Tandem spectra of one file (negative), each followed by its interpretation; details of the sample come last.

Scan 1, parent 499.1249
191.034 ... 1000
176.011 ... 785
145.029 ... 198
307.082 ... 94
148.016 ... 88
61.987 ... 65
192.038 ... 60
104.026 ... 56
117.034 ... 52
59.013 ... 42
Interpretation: Likely formula C25H24O11 ([M-H]-, ion C25H23O11-). Confidence 0.90. CE 27.5.

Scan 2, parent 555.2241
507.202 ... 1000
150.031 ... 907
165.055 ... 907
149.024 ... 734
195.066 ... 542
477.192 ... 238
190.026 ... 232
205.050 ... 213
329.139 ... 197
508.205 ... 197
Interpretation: Composition C30H35O10-; not identified further. Confidence 0.94. CE 27.5.

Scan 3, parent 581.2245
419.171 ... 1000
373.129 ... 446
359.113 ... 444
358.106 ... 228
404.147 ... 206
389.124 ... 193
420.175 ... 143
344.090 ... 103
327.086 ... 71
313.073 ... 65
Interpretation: Main product ions: 419.171 C22H27O8-, 389.124 C20H21O8-, 373.129 C20H21O7-, 359.113 C19H19O7-, 313.073 C17H13O6-. Likely formula C28H38O13 ([M-H]-, ion C28H37O13-). Class: Lignan glycosides. Confidence 0.99. CE 27.5.
Structure candidates for C28H38O13 [M-H]-, most likely first: 10% COc1cc(C2c3cc(OC)c(OC4OC(CO)C(O)C(O)C4O)c(OC)c3CC(CO)C2CO)cc(OC)c1O; 4% COc1cc(C2c3c(cc(OC)c(OC4OC(CO)C(O)C(O)C4O)c3OC)CC(CO)C2CO)cc(OC)c1O; 86% not listed

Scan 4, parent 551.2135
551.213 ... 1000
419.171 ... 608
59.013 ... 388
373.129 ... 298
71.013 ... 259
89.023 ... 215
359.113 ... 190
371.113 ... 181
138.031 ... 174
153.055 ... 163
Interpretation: Likely formula C27H36O12 ([M-H]-, ion C27H35O12-). Class: Lignan glycosides. Confidence 1.00. CE 27.5.

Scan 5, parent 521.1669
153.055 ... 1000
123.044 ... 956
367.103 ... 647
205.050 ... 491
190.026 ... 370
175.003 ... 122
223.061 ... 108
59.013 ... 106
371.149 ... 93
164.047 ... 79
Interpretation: Assigned ions: 367.103 C17H19O9-, 205.050 C11H9O4-, 153.055 C8H9O3-. Composition C25H29O12-; not identified further. Confidence 0.97. CE 27.5.

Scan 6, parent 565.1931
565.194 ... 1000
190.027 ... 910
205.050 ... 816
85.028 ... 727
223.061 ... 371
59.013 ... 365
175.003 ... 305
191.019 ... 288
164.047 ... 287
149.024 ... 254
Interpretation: Assigned ions: 223.061 C11H11O5-, 205.050 C11H9O4-, 191.019 C6H7O7-. Composition C27H33O13-; not identified further. Confidence 1.00. CE 27.5.

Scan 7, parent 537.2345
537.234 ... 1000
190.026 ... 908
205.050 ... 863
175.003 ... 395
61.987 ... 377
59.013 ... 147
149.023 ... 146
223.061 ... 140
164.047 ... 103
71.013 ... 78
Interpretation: Composition C27H37O11-; not identified further. Confidence 1.00. CE 27.5.

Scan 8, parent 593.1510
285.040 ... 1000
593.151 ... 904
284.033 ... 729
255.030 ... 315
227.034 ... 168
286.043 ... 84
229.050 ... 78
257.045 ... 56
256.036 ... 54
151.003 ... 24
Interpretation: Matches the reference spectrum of kaempferol-3-O-rutinoside. Formula C27H30O15, ion [M-H]-, structure CC1OC(OCC2OC(Oc3c(-c4ccc(O)cc4)oc4cc(O)cc(O)c4c3=O)C(O)C(O)C2O)C(O)C(O)C1O. The spectrum does not separate it from Kaempferol-3-O-glucoside-3''-rhamnoside (CC1OC(OC2C(O)C(CO)OC(Oc3c(-c4ccc(O)cc4)oc4cc(O)cc(O)c4c3=O)C2O)C(O)C(O)C1O). (Flavonoids). CE 27.5.

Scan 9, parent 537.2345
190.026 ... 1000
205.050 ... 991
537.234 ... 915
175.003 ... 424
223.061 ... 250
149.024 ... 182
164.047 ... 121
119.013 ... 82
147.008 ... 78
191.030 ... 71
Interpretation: Likely formula C27H38O11 ([M-H]-, ion C27H37O11-). Confidence 1.00. CE 27.5.

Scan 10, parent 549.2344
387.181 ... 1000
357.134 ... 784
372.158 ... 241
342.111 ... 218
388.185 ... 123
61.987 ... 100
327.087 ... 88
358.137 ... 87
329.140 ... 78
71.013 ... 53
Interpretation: Likely formula C28H38O11 ([M-H]-, ion C28H37O11-). Confidence 0.96. CE 27.5.

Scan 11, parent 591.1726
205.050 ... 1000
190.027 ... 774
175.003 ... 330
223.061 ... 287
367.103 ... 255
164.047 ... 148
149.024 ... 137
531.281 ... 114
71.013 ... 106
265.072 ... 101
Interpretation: Composition C28H31O14-; not identified further. Class: Cinnamic acids and derivatives. Confidence 1.00. CE 27.5.

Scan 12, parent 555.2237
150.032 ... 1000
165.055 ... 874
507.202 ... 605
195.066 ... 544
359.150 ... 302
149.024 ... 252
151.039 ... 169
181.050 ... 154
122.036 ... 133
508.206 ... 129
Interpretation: Fragment formulas: 507.202 C29H31O8-, 165.055 C9H9O3-. Composition C30H35O10-; not identified further. Confidence 0.99. CE 27.5.

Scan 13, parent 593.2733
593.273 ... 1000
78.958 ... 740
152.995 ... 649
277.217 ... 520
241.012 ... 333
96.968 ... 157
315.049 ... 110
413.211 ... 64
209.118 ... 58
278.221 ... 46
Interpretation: Fragments are those of a lysophosphatidylinositol. Mass fits LPI 18:3, C27H47O12P, as [M-H]-. CE 27.5.

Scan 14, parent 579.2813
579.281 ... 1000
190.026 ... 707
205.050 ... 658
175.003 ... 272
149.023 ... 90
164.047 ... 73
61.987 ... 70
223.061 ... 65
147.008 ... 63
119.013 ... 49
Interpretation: Assigned ions: 223.061 C11H11O5-, 205.050 C11H9O4-. Likely formula C30H44O11 ([M-H]-, ion C30H43O11-). Confidence 0.98. CE 27.5.

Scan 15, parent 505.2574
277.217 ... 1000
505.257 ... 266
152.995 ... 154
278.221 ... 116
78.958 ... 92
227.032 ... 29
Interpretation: Lipid: LPG 18:3 (C24H43O9P, [M-H]-). CE 27.5.

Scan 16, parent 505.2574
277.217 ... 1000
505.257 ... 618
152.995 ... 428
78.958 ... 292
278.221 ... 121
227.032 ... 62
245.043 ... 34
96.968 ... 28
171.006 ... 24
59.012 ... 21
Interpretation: [M-H]- of LPG 18:3, C24H43O9P (rule-based lipid annotation). CE 27.5.

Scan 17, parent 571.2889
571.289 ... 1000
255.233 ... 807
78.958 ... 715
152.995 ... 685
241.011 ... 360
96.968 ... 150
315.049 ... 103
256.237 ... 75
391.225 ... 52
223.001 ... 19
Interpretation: Peaks explained: 391.225 C19H36O6P-, 315.049 C9H16O10P-, 255.233 C16H31O2-, 241.011 C6H10O8P-. LPI 16:0, C25H49O12P, [M-H]-; lysophosphatidylinositol by its class-specific fragments. CE 27.5.

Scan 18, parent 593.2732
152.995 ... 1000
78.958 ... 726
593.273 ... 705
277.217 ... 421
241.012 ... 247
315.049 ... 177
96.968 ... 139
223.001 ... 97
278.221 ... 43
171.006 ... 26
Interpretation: Lipid: LPI 18:3 (C27H47O12P, [M-H]-). The chain is known only by its carbons and double bonds. CE 27.5.

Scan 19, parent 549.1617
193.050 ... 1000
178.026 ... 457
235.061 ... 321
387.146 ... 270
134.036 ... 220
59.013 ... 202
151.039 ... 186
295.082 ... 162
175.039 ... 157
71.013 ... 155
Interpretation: Main product ions: 235.061 C12H11O5-, 193.050 C10H9O4-. Composition C26H29O13-; not identified further. Confidence 0.93. CE 27.5.

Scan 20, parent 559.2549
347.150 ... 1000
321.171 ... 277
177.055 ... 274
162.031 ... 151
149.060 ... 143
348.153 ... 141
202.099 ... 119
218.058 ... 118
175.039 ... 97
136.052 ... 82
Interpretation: Composition C30H39O10-; not identified further. Confidence 0.91. CE 27.5.

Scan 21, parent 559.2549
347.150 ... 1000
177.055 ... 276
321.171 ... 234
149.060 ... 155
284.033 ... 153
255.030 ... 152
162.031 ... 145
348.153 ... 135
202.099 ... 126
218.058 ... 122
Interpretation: Composition C30H39O10-; not identified further. Confidence 0.91. CE 27.5.

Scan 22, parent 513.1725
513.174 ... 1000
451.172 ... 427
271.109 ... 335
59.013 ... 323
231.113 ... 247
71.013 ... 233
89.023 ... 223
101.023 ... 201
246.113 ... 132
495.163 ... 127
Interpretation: Likely formula C22H30N2O12 ([M-H]-, ion C22H29N2O12-). Confidence 0.92. CE 27.5.

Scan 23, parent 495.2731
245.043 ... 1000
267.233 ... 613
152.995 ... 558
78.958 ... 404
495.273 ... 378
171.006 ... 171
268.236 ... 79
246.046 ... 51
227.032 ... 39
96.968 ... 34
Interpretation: [M-H]- of LPG 17:1, C23H45O9P (rule-based lipid annotation). CE 27.5.

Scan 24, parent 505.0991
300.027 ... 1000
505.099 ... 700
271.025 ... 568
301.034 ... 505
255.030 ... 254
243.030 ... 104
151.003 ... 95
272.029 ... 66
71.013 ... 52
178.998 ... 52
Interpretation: [M-H]-, C23H22O13, CC(=O)OCC1OC(Oc2c(-c3ccc(O)c(O)c3)oc3cc(O)cc(O)c3c2=O)C(O)C(O)C1O, Quercetin-3-O-glucosyl-6''-acetate [level 2] A positional isomer or stereoisomer could give the same spectrum. Class: Flavonoids. CE 27.5.

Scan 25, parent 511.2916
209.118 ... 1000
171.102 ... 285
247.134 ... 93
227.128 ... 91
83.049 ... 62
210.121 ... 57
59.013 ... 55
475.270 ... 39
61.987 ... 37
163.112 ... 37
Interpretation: Peaks explained: 209.118 C12H17O3-, 171.102 C9H15O3-. Likely formula C27H44O9 ([M-H]-, ion C27H43O9-). Class: Fatty Acyls. Confidence 0.94. CE 27.5.

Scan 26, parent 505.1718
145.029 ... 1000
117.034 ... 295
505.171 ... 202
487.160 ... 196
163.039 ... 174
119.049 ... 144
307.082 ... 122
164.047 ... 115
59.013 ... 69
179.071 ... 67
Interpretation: Level 4: C19H23FN10O6 | [M-H]-. CE 27.5.

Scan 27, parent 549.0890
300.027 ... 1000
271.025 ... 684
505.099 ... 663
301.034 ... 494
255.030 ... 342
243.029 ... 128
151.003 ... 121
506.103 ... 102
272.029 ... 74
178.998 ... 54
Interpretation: Likely formula C24H22O15 ([M-H]-, ion C24H21O15-). Class: Flavonoids. Confidence 0.99. CE 27.5.
Structure candidates for C24H22O15 [M-H]-, most likely first: 30% Quercetin 3-O-malonylglucoside, O=C(O)CC(=O)OCC1OC(Oc2c(-c3ccc(O)c(O)c3)oc3cc(O)cc(O)c3c2=O)C(O)C(O)C1O; 8% O=C(O)CC(=O)OC1C(Oc2c(-c3ccc(O)c(O)c3)oc3cc(O)cc(O)c3c2=O)OC(CO)C(O)C1O; 6% O=C(O)CC(=O)OC1C(O)C(CO)OC(Oc2c(-c3ccc(O)c(O)c3)oc3cc(O)cc(O)c3c2=O)C1O; 56% not listed

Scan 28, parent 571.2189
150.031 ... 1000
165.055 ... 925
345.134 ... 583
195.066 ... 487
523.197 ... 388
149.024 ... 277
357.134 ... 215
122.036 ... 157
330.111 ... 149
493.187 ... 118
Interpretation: Fragments: 523.197 C29H31O9-, 357.134 C20H21O6-, 345.134 C19H21O6-, 195.066 C10H11O4-, 165.055 C9H9O3-, 149.024 C8H5O3-. Likely formula C30H36O11 ([M-H]-, ion C30H35O11-). Confidence 0.99. CE 27.5.

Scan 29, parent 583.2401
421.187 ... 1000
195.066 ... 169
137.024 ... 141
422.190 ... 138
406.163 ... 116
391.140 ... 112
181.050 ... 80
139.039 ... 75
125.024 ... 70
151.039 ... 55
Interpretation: Likely formula C28H40O13 ([M-H]-, ion C28H39O13-). Class: Lignan glycosides. Confidence 1.00. CE 27.5.

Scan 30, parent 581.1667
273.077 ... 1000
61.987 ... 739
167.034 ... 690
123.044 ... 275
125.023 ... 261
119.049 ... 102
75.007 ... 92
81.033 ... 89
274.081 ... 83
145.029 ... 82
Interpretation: Composition C30H29O12-; not identified further. Confidence 0.95. CE 27.5.

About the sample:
Study organism: Cinnamomum camphora
MS platform: Q Exactive
Dataset: Reference metabolome of Cinnamomum camphora, several tissues, redundant spectra removed
